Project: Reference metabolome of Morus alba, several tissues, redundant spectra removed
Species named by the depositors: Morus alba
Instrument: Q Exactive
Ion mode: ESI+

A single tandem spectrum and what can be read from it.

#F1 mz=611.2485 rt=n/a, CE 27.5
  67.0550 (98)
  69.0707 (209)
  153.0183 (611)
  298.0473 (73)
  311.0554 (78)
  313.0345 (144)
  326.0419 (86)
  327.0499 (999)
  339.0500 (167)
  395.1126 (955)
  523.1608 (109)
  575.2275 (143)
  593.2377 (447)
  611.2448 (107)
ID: Ion formula probably C33H39O11+.
Peak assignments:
67.0550: C5H7+
69.0707: C5H9+
153.0183: C7H5O4+
311.0554: C17H11O6+
313.0345: C16H9O7+
327.0499: C17H11O7+
339.0500: C18H11O7+
395.1126: C22H19O7+
523.1608: C28H27O10+ (C5H12O lost)
575.2275: C33H35O9+ (2 H2O lost)
593.2377: C33H37O10+ (H2O lost)
611.2448: precursor
